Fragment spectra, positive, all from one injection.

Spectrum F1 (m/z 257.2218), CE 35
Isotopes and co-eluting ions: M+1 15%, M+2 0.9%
strong (>30%): 257.2214 [C14H29N2O2+ precursor]
medium (5-30%): 124.1115 [C8H14N+]
weak (<5%): 55.0538 [C4H7+] 58.0648 [C3H8N+] 67.0539 [C5H7+] 70.0647 [C4H8N+] 71.0851 [C5H11+] 79.0538 [C6H7+] 81.0694 [C6H9+] 82.0647 [C5H8N+] 88.1116 [C5H14N+] 107.0849 [C8H11+] 116.0700 [C5H10NO2+] 138.1269 [C9H16N+] 152.1062 169.1327 [C9H17N2O+ (loss of C5H12O)] 170.1168 [C9H16NO2+ (loss of C5H13N)] 187.1432 [C9H19N2O2+ (loss of C5H10)] 239.2108 [C14H27N2O+ (loss of H2O)]
-> Likely formula C14H28N2O2 ([M+H]+, ion C14H29N2O2+). Estimated probability 0.74. Retention time: 2.8 min.

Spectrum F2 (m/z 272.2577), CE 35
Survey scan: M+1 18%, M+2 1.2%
strong (>30%): 272.2573 [C16H34NO2+ precursor]
medium (5-30%): 57.0695 [C4H9+] 67.0538 [C5H7+] 69.0695 [C5H9+] 71.0851 [C5H11+] 81.0694 [C6H9+] 83.0850 [C6H11+] 85.1007 [C6H13+] 93.0693 [C7H9+] 95.0849 [C7H11+] 97.0642 [C6H9O+] 97.1006 [C7H13+] 107.0849 [C8H11+] 109.1004 [C8H13+] 111.0799 [C7H11O+] 121.1006 [C9H13+] 123.1163 [C9H15+] 125.0954 [C8H13O+] 135.1161 [C10H15+] 139.1110 [C9H15O+] 149.1319 [C11H17+] 153.1266 163.1473 167.1421 177.1631 [C13H21+ (loss of C3H13NO2)] 219.2097 [C16H27+ (loss of 2 H2O + NH3)] 237.2203 [C16H29O+ (loss of H2O + NH3)] 254.2104
-> The ion is C16H34NO2+. Class: Fatty Acyls. Estimated probability 1.00. Retention time: 2.8 min.

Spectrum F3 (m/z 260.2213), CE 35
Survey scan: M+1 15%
strong (>30%): 200.2001 [C12H26NO+ (loss of C2H4O2)] 242.2104 [C14H28NO2+ (loss of H2O)] 260.2209 [C14H30NO3+ precursor]
medium (5-30%): 71.0852 [C5H11+] 84.0441 [C4H6NO+] 88.1117 [C5H14N+] 95.0851 [C7H11+] 102.0546 [C4H8NO2+] 112.1117 [C7H14N+] 126.1272 [C8H16N+] 130.1221 [C7H16NO+] 158.1169 [C8H16NO2+] 168.1374 182.1895 [C12H24N+ (loss of C2H6O3)]
weak (<5%): 69.0696 [C5H9+] 144.1378 [C8H18NO+] 172.1326 [C9H18NO2+ (loss of C5H12O)]
-> Likely formula C14H29NO3 ([M+H]+, ion C14H30NO3+). Estimated probability 0.97. Retention time: 2.8 min.

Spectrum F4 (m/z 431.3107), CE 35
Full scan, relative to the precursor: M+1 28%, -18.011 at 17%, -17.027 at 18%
strong (>30%): 106.0492 [C3H8NO3+] 145.0600 [C5H9N2O3+] 326.2678 [C19H36NO3+] 413.3004
medium (5-30%): 83.0849 [C6H11+] 97.1006 [C7H13+] 116.0335 [C4H6NO3+] 163.0705 [C5H11N2O4+] 187.0705 [C7H11N2O4+] 233.2253 [C17H29+] 251.2362 [C17H31O+] 280.2623 [C18H34NO+] 298.2730 [C18H36NO2+] 395.2898 [C22H39N2O4+ (loss of 2 H2O)]
weak (<5%): 69.0693 [C5H9+] 95.0849 [C7H11+] 135.1161 [C10H15+] 308.2566 [C19H34NO2+]
-> Likely formula C22H42N2O6 ([M+H]+, ion C22H43N2O6+). Estimated probability 0.99. Retention time: 2.8 min.
Candidates for C22H42N2O6 [M+H]+, with the chance of each: N-3-hydroxy-13-methyl-hexadecanoyl glycyl-serine, CC(C)CCCCCCCCCCCC(O)CC(=O)NCC(=O)NC(CO)C(=O)O 30% | CCCCCCCCCCCCCCC(O)CC(=O)NCC(=O)NC(CO)C(=O)O (in silico) 3% | CCCC(C)CCCCCCCCCC(O)CC(=O)NCC(=O)NC(CO)C(=O)O 3% | none of these 64%

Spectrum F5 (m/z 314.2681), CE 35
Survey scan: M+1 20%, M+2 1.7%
strong (>30%): 158.1169 [C8H16NO2+] 314.2678 [C18H36NO3+ precursor]
medium (5-30%): 95.0851 [C7H11+] 97.1007 [C7H13+] 140.1064 [C8H14NO+] 296.2573 [C18H34NO2+ (loss of H2O)]
weak (<5%): 67.0539 [C5H7+] 69.0696 [C5H9+] 81.0695 [C6H9+] 86.0960 [C5H12N+] 100.1116 [C6H14N+] 109.1007 [C8H13+] 114.1272 [C7H16N+] 123.0799 [C8H11O+] 128.1428 [C8H18N+] 154.1221 [C9H16NO+] 168.1375 [C10H18NO+] 172.1327 [C9H18NO2+] 278.2470 [C18H32NO+ (loss of 2 H2O)]
-> The ion is C18H36NO3+. Estimated probability 0.99. Retention time: 2.8 min.

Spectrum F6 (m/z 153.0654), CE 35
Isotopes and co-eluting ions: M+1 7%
strong (>30%): 107.0599 [C6H7N2+ (loss of CH2O2)] 135.0547 [C7H7N2O+ (loss of H2O)] 153.0652 [C7H9N2O2+ precursor]
medium (5-30%): 66.0334 [C4H4N+ (loss of C3H5NO2)] 68.0491 [C4H6N+ (loss of C3H3NO2)] 80.0491 [C5H6N+ (loss of C2H3NO2)] 109.0755 [C6H9N2+ (loss of CO2)] 111.0547 [C5H7N2O+ (loss of C2H2O)]
weak (<5%): 67.0413
-> Likely formula C7H8N2O2 ([M+H]+, ion C7H9N2O2+). Class: Azoles. Estimated probability 0.98. Retention time: 2.8 min.
Candidates for C7H8N2O2 [M+H]+, with the chance of each: 3-(1-methylimidazol-4-yl)prop-2-enoic acid, Cn1cnc(C=CC(=O)O)c1 12% | 3-(2-methyl-1H-imidazol-5-yl)prop-2-enoic acid, Cc1ncc(C=CC(=O)O)[nH]1 5% | none of these 83%

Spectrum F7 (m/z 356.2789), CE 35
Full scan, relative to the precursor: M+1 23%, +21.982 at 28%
strong (>30%): 170.1534 [C10H20NO+] 295.2258 [C18H31O3+ (loss of C2H7NO)] 356.2791 [C20H38NO4+ precursor]
medium (5-30%): 67.0540 [C5H7+] 69.0695 [C5H9+] 74.0233 [C2H4NO2+] 74.9403 82.0645 [C5H8N+] 95.0852 [C7H11+] 104.0700 [C4H10NO2+] 105.0694 [C8H9+] 107.0850 [C8H11+] 126.1273 [C8H16N+] 153.1271 [C10H17O+] 168.1743 [C11H22N+] 184.1692 [C11H22NO+] 200.1635 [C11H22NO2+] 210.1482 [C12H20NO2+] 228.1590 [C12H22NO3+] 298.2368 [C17H32NO3+ (loss of C3H6O)] 310.2725 [C19H36NO2+ (loss of CH2O2)] 338.2681 [C20H36NO3+ (loss of H2O)]
-> Likely formula C20H37NO4 ([M+H]+, ion C20H38NO4+). Estimated probability 0.70. Retention time: 2.8 min.

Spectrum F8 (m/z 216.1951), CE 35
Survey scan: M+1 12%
strong (>30%): 156.1741 [C10H22N+ (loss of C2H4O2)] 216.1949 [C12H26NO2+ precursor]
medium (5-30%): 55.0539 [C4H7+] 83.0851 [C6H11+] 86.0960 [C5H12N+] 100.1116 [C6H14N+]
weak (<5%): 69.0695 [C5H9+]
-> The ion is C12H26NO2+. Estimated probability 1.00. Retention time: 2.8 min.

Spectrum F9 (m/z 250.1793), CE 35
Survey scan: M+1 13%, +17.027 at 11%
strong (>30%): 250.1791 [C15H24NO2+ precursor]
medium (5-30%): 55.0539 [C4H7+] 101.0591 [C5H9O2+] 105.0693 [C8H9+] 120.0799 [C8H10N+] 134.0957 [C9H12N+] 150.1270 [C10H16N+] 162.0904 [C10H12NO+ (loss of C5H12O)] 176.1061 [C11H14NO+ (loss of C4H10O)] 180.1010 [C10H14NO2+ (loss of C5H10)] 190.1579 [C13H20N+ (loss of C2H4O2)] 194.1166 [C11H16NO2+ (loss of C4H8)]
weak (<5%): 59.0488 [C3H7O+] 59.9244 92.0488 [C6H6N+] 93.0567 [C6H7N+•] 95.0936 106.0646 [C7H8N+] 148.9060 164.1425 [C11H18N+ (loss of C4H6O2)] 190.1213 [C12H16NO+ (loss of C3H8O)] 226.9792 232.1324 235.8376 236.8254
-> Likely formula C15H23NO2 ([M+H]+, ion C15H24NO2+). Estimated probability 0.94. Retention time: 2.8 min.

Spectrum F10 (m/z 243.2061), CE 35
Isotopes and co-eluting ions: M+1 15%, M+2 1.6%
strong (>30%): 243.2057 [C13H27N2O2+ precursor]
medium (5-30%): 124.1115 [C8H14N+]
weak (<5%): 55.0539 [C4H7+] 57.0695 [C4H9+] 58.0648 [C3H8N+] 67.0538 [C5H7+] 69.0694 [C5H9+] 71.0851 [C5H11+] 74.0596 [C3H8NO+] 74.0960 [C4H12N+] 79.0537 [C6H7+] 81.0694 [C6H9+] 82.0646 [C5H8N+] 83.0850 [C6H11+] 88.1117 [C5H14N+] 93.0692 [C7H9+] 95.0850 [C7H11+] 107.0850 [C8H11+] 110.0958 [C7H12N+] 138.0906 152.1062 155.1171 [C8H15N2O+ (loss of C5H12O)] 156.1013 [C8H14NO2+ (loss of C5H13N)] 169.1328 [C9H17N2O+ (loss of C4H10O)] 170.1168 [C9H16NO2+ (loss of C4H11N)] 173.1274 [C8H17N2O2+ (loss of C5H10)] 187.1433 [C9H19N2O2+ (loss of C4H8)] 225.1951 [C13H25N2O+ (loss of H2O)]
-> Likely formula C13H26N2O2 ([M+H]+, ion C13H27N2O2+). Estimated probability 0.84. Retention time: 2.9 min.

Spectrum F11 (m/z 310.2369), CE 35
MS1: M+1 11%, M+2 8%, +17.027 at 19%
strong (>30%): 310.2365 [C18H32NO3+ precursor]
medium (5-30%): 72.0803 [C4H10N+] 95.0850 [C7H11+] 100.1115 [C6H14N+] 112.1115 [C7H14N+] 140.1062 [C8H14NO+] 158.1167 [C8H16NO2+] 194.1166 [C11H16NO2+] 252.1946 [C15H26NO2+ (loss of C3H6O)]
weak (<5%): 67.0538 [C5H7+] 70.0647 [C4H8N+] 81.0694 [C6H9+] 86.0959 [C5H12N+] 97.1005 [C7H13+] 109.1006 [C8H13+] 121.1006 [C9H13+] 121.9956 123.0796 [C8H11O+] 133.1005 [C10H13+] 148.1119 [C10H14N+] 149.0951 [C10H13O+] 154.1217 [C9H16NO+] 166.1217 [C10H16NO+] 168.1376 [C10H18NO+] 172.1324 [C9H18NO2+] 186.1479 [C10H20NO2+] 292.1885 292.2257 [C18H30NO2+ (loss of H2O)]
-> Tentative composition C18H32NO3+. Estimated probability 0.81. Retention time: 2.9 min.

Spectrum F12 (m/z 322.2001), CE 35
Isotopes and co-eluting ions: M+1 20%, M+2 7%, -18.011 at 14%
strong (>30%): 304.1896 [C18H26NO3+ (loss of H2O)] 322.2000 [C18H28NO4+ precursor]
medium (5-30%): 258.1840 [C17H24NO+ (loss of CH2O2 + H2O)] 286.1792 [C18H24NO2+ (loss of 2 H2O)]
weak (<5%): 76.9835 97.0969 127.9237 136.0748 [C8H10NO+] 162.0904 [C10H12NO+] 164.0701 [C9H10NO2+] 174.0908 [C11H12NO+] 175.0977 256.9856 292.7036 314.7859
-> Likely formula C18H27NO4 ([M+H]+, ion C18H28NO4+). Estimated probability 0.93. Retention time: 2.9 min.

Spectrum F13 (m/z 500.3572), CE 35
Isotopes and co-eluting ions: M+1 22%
strong (>30%): 500.3566 [C27H50NO7+ precursor]
medium (5-30%): 117.0904 [C6H13O2+] 139.1111 [C9H15O+] 172.1323 [C9H18NO2+] 182.1527 [C11H20NO+] 196.1322 [C11H18NO2+] 211.1319 [C12H19O3+] 214.1427 [C11H20NO3+] 298.2361 [C17H32NO3+] 482.3449 [C27H48NO6+ (loss of H2O)]
weak (<5%): 84.1049 109.0362 109.1005 [C8H13+] 154.1219 [C9H16NO+] 173.1166 [C9H17O3+] 175.1318 [C9H19O3+] 198.1482 [C11H20NO2+] 200.1632 [C11H22NO2+] 216.1585 [C11H22NO3+] 233.1737 [C12H25O4+] 240.1953 [C14H26NO2+] 245.9311 278.2113 293.2095 [C18H29O3+] 296.2210 [C17H30NO3+] 311.2206 [C18H31O4+] 370.2573 [C20H36NO5+] 386.2524 [C20H36NO6+]
-> Tentative composition C27H50NO7+. Estimated probability 0.86. Retention time: 2.9 min.

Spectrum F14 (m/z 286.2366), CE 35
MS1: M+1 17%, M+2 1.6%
strong (>30%): 140.1063 [C8H14NO+] 158.1169 [C8H16NO2+]
medium (5-30%): 95.0850 [C7H11+] 97.1006 [C7H13+] 100.1115 [C6H14N+] 114.1272 [C7H16N+] 128.1427 [C8H18N+] 154.1221 [C9H16NO+] 172.1325 [C9H18NO2+]
weak (<5%): 69.0695 [C5H9+] 112.1114 [C7H14N+] 123.0797 [C8H11O+] 142.1582 [C9H20N+]
-> Likely formula C16H31NO3 ([M+H]+, ion C16H32NO3+). Estimated probability 0.73. Retention time: 2.9 min.

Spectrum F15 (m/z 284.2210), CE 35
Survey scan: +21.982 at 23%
strong (>30%): 284.2209 [C16H30NO3+ precursor]
medium (5-30%): 67.0538 [C5H7+] 69.0695 [C5H9+] 72.0803 [C4H10N+] 86.0959 [C5H12N+] 89.0592 112.0751 [C6H10NO+] 114.1272 [C7H16N+] 130.0855 [C6H12NO2+] 140.1061 [C8H14NO+] 158.1169 [C8H16NO2+] 226.1793 [C13H24NO2+ (loss of C3H6O)] 266.2099 [C16H28NO2+ (loss of H2O)]
weak (<5%): 68.9527 172.8304
-> The ion is C16H30NO3+. Estimated probability 0.94. Retention time: 3.0 min.

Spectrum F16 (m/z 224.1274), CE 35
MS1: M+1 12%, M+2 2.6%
strong (>30%): 109.0516 [C6H7NO+•] 178.1217 [C11H16NO+ (loss of CH2O2)] 206.1167 [C12H16NO2+ (loss of H2O)] 224.1271 [C12H18NO3+ precursor]
medium (5-30%): 122.0593 [C7H8NO+] 126.0542 [C6H8NO2+ (loss of C6H10O)] 131.0723 136.0748 [C8H10NO+ (loss of C4H8O2)] 160.1113 [C11H14N+ (loss of CH2O2 + H2O)] 188.1059 [C12H14NO+ (loss of 2 H2O)]
weak (<5%): 108.0438 [C6H6NO+] 110.0595 [C6H8NO+]
-> The ion is C12H18NO3+. Estimated probability 1.00. Retention time: 3.0 min.

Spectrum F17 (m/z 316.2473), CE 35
strong (>30%): 256.2263 [C15H30NO2+ (loss of C2H4O2)] 316.2473 [C17H34NO4+ precursor]
medium (5-30%): 69.0695 [C5H9+] 81.0694 [C6H9+] 83.0851 [C6H11+] 95.0851 [C7H11+] 97.1008 [C7H13+] 107.0850 [C8H11+] 111.1163 [C8H15+] 168.1374 [C10H18NO+] 182.1532 [C11H20NO+] 200.1638 [C11H22NO2+] 238.2159 [C15H28NO+ (loss of C2H6O3)] 298.2730
weak (<5%): 67.0539 [C5H7+] 71.0852 [C5H11+] 88.1118 [C5H14N+] 102.0908 [C5H12NO+] 123.1163 [C9H15+] 147.1159 [C11H15+] 245.2258 298.2364 [C17H32NO3+ (loss of H2O)]
-> The ion is C17H34NO4+. Estimated probability 0.96. Retention time: 3.0 min.

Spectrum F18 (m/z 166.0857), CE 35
strong (>30%): 120.0803 [C8H10N+ (loss of CH2O2)] 148.0750 [C9H10NO+ (loss of H2O)]
medium (5-30%): 110.0596 [C6H8NO+ (loss of C3H4O)] 124.0863 166.0858 [C9H12NO2+ precursor]
weak (<5%): 92.0491 [C6H6N+ (loss of C3H6O2)]
-> The ion is C9H12NO2+. Class: Pyridines and derivatives. Estimated probability 0.99. Retention time: 3.0 min.

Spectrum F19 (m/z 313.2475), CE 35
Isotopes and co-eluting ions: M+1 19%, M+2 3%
strong (>30%): 313.2470 [C17H33N2O3+ precursor]
medium (5-30%): 155.1057 [C9H15O2+] 251.1990 [C16H27O2+ (loss of CH6N2O)]
weak (<5%): 67.0537 [C5H7+] 69.0694 [C5H9+] 70.0646 [C4H8N+] 81.0694 [C6H9+] 83.0851 [C6H11+] 85.1005 [C6H13+] 93.0692 [C7H9+] 95.0847 [C7H11+] 97.1005 [C7H13+] 109.1005 [C8H13+] 113.0953 [C7H13O+] 114.1269 [C7H16N+] 121.1006 [C9H13+] 125.0953 [C8H13O+] 127.1221 [C7H15N2+] 140.1060 [C8H14NO+] 141.1265 [C9H17O+] 141.1375 [C8H17N2+] 158.1165 [C8H16NO2+] 185.1271 [C9H17N2O2+] 205.1934 [C15H25+] 223.2036 [C15H27O+ (loss of C2H6N2O2)] 233.1886 [C16H25O+ (loss of CH8N2O2)] 255.2130 269.2094 [C16H29O3+ (loss of CH4N2)]
-> The ion is C17H33N2O3+. Estimated probability 0.96. Retention time: 3.0 min.

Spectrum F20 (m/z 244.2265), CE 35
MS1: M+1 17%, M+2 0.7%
strong (>30%): 55.0539 [C4H7+] 57.0695 [C4H9+] 69.0694 [C5H9+] 83.0850 [C6H11+] 95.0850 [C7H11+] 121.1006 [C9H13+] 135.1161 191.1786 [C14H23+ (loss of 2 H2O + NH3)] 209.1891 [C14H25O+ (loss of H2O + NH3)] 244.2261 [C14H30NO2+ precursor]
medium (5-30%): 67.0537 [C5H7+] 71.0851 [C5H11+] 79.0538 [C6H7+] 81.0694 [C6H9+] 83.0487 [C5H7O+] 85.1006 [C6H13+] 93.0693 [C7H9+] 97.0642 [C6H9O+] 97.1006 [C7H13+] 107.0849 [C8H11+] 109.1006 [C8H13+] 111.0798 [C7H11O+] 111.1162 [C8H15+] 125.0955 [C8H13O+] 139.1111 149.1317 [C11H17+ (loss of C3H13NO2)] 153.1267 227.1992 [C14H27O2+ (loss of NH3)]
-> The ion is C14H30NO2+. Estimated probability 1.00. Retention time: 3.0 min.

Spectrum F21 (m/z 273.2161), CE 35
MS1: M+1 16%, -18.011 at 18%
strong (>30%): 273.2163 [C14H29N2O3+ precursor]
weak (<5%): 71.0853 [C5H11+] 72.9145 78.9712 81.0693 [C6H9+] 88.1117 [C5H14N+] 95.0850 [C7H11+] 109.1007 [C8H13+] 122.0957 [C8H12N+] 203.1373 [C9H19N2O3+ (loss of C5H10)] 210.1928 255.2056 [C14H27N2O2+ (loss of H2O)]
-> The ion is C14H29N2O3+. Estimated probability 0.98. Retention time: 3.0 min.

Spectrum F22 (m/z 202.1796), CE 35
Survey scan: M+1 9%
strong (>30%): 142.1584 [C9H20N+ (loss of C2H4O2)] 202.1794 [C11H24NO2+ precursor]
medium (5-30%): 55.0539 [C4H7+] 57.0695 [C4H9+] 69.0695 [C5H9+] 83.0851 [C6H11+] 86.0960 [C5H12N+]
-> Likely formula C11H23NO2 ([M+H]+, ion C11H24NO2+). Estimated probability 0.99. Retention time: 3.0 min.

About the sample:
Source: Homo sapiens
Mass spectrometer: Obitrap ID-X Tribrid
Sample metadata: method: HILIC, positive ESI, metabolomics; material: tibial bone; time: 872 days post-mortem; decomposition stage: Skeletonised; clinical group: deceased body donor
Data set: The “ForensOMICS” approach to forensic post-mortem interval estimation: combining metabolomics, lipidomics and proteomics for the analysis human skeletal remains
